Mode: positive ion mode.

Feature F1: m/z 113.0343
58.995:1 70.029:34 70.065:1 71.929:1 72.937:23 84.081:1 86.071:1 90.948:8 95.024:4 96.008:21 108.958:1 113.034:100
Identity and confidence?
Putatively Uracil (C4H4N2O2, [M+H]+): O=c1cc[nH]c(=O)[nH]1. tR 0.3 min.
Peak assignments: m/z 70.029 C3H4NO+ (loss of HNCO); m/z 95.024 C4H3N2O+ (loss of H2O); m/z 96.008 C4H2NO2+ (loss of NH3); m/z 113.034 C4H5N2O2+ (precursor)

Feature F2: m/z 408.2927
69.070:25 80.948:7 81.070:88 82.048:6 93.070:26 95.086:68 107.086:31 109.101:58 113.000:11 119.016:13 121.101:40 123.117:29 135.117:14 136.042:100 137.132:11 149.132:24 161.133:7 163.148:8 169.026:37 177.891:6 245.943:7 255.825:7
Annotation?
Ion C24H42NO2S+, likely [M+H]+ of C24H41NO2S; structure open. Confidence 0.96. tR 6.9 min.
Peak assignments: m/z 69.070 C5H9+; m/z 81.070 C6H9+; m/z 93.070 C7H9+; m/z 95.086 C7H11+; m/z 107.086 C8H11+; m/z 109.101 C8H13+; m/z 119.016 C4H7O2S+; m/z 121.101 C9H13+; m/z 123.117 C9H15+; m/z 135.117 C10H15+; m/z 136.042 C4H10NO2S+; m/z 137.132 C10H17+; m/z 149.132 C11H17+; m/z 161.133 C12H17+; m/z 163.148 C12H19+
Possible structures for C24H41NO2S [M+H]+ (probability): COC(=O)C(N)CSCC=C(C)CCC=C(C)CCC=C(C)CCC=C(C)C (37%); COC(=O)C(CS)NCC=C(C)CCC=C(C)CCC=C(C)CCC=C(C)C (4%); COC(=O)C(N)CSC(C=C(C)CCC=C(C)C)CC=C(C)CCC=C(C)C (3%); something else (56%)

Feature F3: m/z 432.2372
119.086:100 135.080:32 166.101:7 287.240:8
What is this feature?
The ion is C24H34NO6+. Confidence 0.93. tR 5.6 min.
Peak assignments: m/z 119.086 C9H11+; m/z 135.080 C9H11O+

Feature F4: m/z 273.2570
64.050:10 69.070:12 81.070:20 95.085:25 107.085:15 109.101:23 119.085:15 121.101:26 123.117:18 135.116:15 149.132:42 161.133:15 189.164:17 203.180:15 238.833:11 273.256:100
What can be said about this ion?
The ion is C20H33+. Confidence 1.00. tR 8.1 min.
Peak assignments: m/z 69.070 C5H9+; m/z 81.070 C6H9+; m/z 95.085 C7H11+; m/z 107.085 C8H11+; m/z 109.101 C8H13+; m/z 119.085 C9H11+; m/z 121.101 C9H13+; m/z 123.117 C9H15+; m/z 135.116 C10H15+; m/z 149.132 C11H17+; m/z 161.133 C12H17+; m/z 189.164 C14H21+ (loss of C6H12); m/z 203.180 C15H23+ (loss of C5H10); m/z 273.256 C20H33+ (precursor)

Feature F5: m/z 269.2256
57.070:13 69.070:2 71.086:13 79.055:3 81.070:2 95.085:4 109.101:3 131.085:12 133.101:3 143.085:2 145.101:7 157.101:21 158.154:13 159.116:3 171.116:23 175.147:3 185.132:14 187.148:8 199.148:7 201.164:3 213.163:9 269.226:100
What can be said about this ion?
The ion is C20H29+. Confidence 1.00. tR 7.8 min.
Peak assignments: m/z 57.070 C4H9+; m/z 69.070 C5H9+; m/z 71.086 C5H11+; m/z 79.055 C6H7+; m/z 81.070 C6H9+; m/z 95.085 C7H11+; m/z 109.101 C8H13+; m/z 131.085 C10H11+; m/z 133.101 C10H13+; m/z 143.085 C11H11+; m/z 145.101 C11H13+; m/z 157.101 C12H13+; m/z 159.116 C12H15+; m/z 171.116 C13H15+ (loss of C7H14); m/z 175.147 C13H19+ (loss of C7H10); m/z 185.132 C14H17+ (loss of C6H12); m/z 187.148 C14H19+ (loss of C6H10); m/z 199.148 C15H19+ (loss of C5H10); m/z 201.164 C15H21+ (loss of C5H8); m/z 213.163 C16H21+ (loss of C4H8); m/z 269.226 C20H29+ (precursor)

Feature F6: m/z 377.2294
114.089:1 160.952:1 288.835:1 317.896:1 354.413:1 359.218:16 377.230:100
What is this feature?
The ion is C20H34NaO5+. Confidence 0.93. tR 4.4 min.
Peak assignments: m/z 359.218 C20H32NaO4+ (loss of H2O); m/z 377.230 C20H34NaO5+ (precursor)

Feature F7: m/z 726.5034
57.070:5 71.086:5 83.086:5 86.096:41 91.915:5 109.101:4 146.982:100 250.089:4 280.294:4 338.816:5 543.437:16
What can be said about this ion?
Lipid PC 30:1 (C38H74NO8P, [M+Na]+); chains and positions are not fixed. Confidence 0.92. tR 8.8 min.
Peak assignments: m/z 57.070 C4H9+; m/z 71.086 C5H11+; m/z 83.086 C6H11+; m/z 86.096 C5H12N+; m/z 109.101 C8H13+; m/z 146.982 C2H5NaO4P+; m/z 543.437 C33H60NaO4+

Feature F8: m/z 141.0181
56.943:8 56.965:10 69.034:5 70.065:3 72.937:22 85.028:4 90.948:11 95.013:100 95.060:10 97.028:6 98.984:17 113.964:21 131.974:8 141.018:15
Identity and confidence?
Ion C6H5O4+, likely [M+H]+ of C6H4O4; structure open. Confidence 0.94. tR 0.3 min.
Peak assignments: m/z 69.034 C4H5O+ (loss of C2O3); m/z 95.013 C5H3O2+ (loss of CH2O2); m/z 97.028 C5H5O2+ (loss of CO2); m/z 141.018 C6H5O4+ (precursor)
Possible structures for C6H4O4 [M+H]+ (probability): 2-(furan-2-yl)-2-oxoacetic acid, O=C(O)C(=O)c1ccco1 (51%); 2,5-dioxohex-3-ynoic acid, CC(=O)C#CC(=O)C(=O)O (7%); something else (42%)

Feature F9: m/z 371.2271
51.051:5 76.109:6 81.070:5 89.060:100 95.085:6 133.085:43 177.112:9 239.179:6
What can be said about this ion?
The ion is C16H35O9+. Confidence 0.99. tR 7.4 min.
Peak assignments: m/z 81.070 C6H9+; m/z 89.060 C4H9O2+; m/z 95.085 C7H11+; m/z 133.085 C6H13O3+; m/z 177.112 C8H17O4+

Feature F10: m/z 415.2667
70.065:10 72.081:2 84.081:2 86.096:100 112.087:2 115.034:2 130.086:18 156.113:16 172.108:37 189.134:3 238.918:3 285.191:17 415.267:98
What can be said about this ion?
Ion C18H35N6O5+, likely [M+H]+ of C18H34N6O5; structure open. Confidence 0.96. tR 2.4 min.
Peak assignments: m/z 70.065 C4H8N+; m/z 86.096 C5H12N+; m/z 130.086 C6H12NO2+; m/z 156.113 C7H14N3O+; m/z 172.108 C7H14N3O2+; m/z 285.191 C13H25N4O3+; m/z 415.267 C18H35N6O5+ (precursor)

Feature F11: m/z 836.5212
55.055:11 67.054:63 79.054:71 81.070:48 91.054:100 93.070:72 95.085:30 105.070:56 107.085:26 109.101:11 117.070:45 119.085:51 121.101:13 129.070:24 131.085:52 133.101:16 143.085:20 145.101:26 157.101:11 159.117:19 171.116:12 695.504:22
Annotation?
Level 3: C49H74NO8P | [M+H]+ | PE 44:12 or isomer. tR 9.2 min.
Peak assignments: m/z 91.054 C7H7+; m/z 93.070 C7H9+; m/z 95.085 C7H11+; m/z 105.070 C8H9+; m/z 107.085 C8H11+; m/z 109.101 C8H13+; m/z 117.070 C9H9+; m/z 119.085 C9H11+; m/z 121.101 C9H13+; m/z 129.070 C10H9+; m/z 131.085 C10H11+; m/z 133.101 C10H13+; m/z 143.085 C11H11+; m/z 145.101 C11H13+; m/z 157.101 C12H13+; m/z 159.117 C12H15+; m/z 171.116 C13H15+; m/z 695.504 C47H67O4+

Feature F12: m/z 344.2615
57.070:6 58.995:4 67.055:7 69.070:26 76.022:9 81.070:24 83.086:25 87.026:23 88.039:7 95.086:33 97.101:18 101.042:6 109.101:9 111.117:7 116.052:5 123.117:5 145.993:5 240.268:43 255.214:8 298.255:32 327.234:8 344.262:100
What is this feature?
Ion C19H38NO2S+, likely [M+H]+ of C19H37NO2S; structure open. Confidence 0.95. tR 7.1 min.
Peak assignments: m/z 57.070 C4H9+; m/z 58.995 C2H3S+; m/z 67.055 C5H7+; m/z 69.070 C5H9+; m/z 76.022 C2H6NS+; m/z 81.070 C6H9+; m/z 83.086 C6H11+; m/z 87.026 C4H7S+; m/z 88.039 C3H6NO2+; m/z 95.086 C7H11+; m/z 97.101 C7H13+; m/z 101.042 C5H9S+; m/z 109.101 C8H13+; m/z 111.117 C8H15+; m/z 116.052 C5H10NS+; m/z 123.117 C9H15+; m/z 240.268 C16H34N+; m/z 255.214 C16H31S+ (loss of C3H7NO2); m/z 327.234 C19H35O2S+ (loss of NH3); m/z 344.262 C19H38NO2S+ (precursor)
Possible structures for C19H37NO2S [M+H]+ (probability): CCCCCCCCCCCCCCCC1NC(C(=O)O)CS1 (in silico) (21%); something else (79%)

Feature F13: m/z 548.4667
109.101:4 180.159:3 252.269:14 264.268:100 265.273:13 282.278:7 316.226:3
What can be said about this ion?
The ion is C34H62NO4+. Confidence 1.00. tR 10.1 min.
Peak assignments: m/z 252.269 C17H34N+; m/z 264.268 C18H34N+

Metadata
Organism: Mus musculus
Acquired on: Q Exactive
Preparation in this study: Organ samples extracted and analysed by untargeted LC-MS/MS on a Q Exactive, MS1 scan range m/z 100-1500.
Material: brain
Sex: female
Dataset: ABX 3D Mouse Plates 22-28
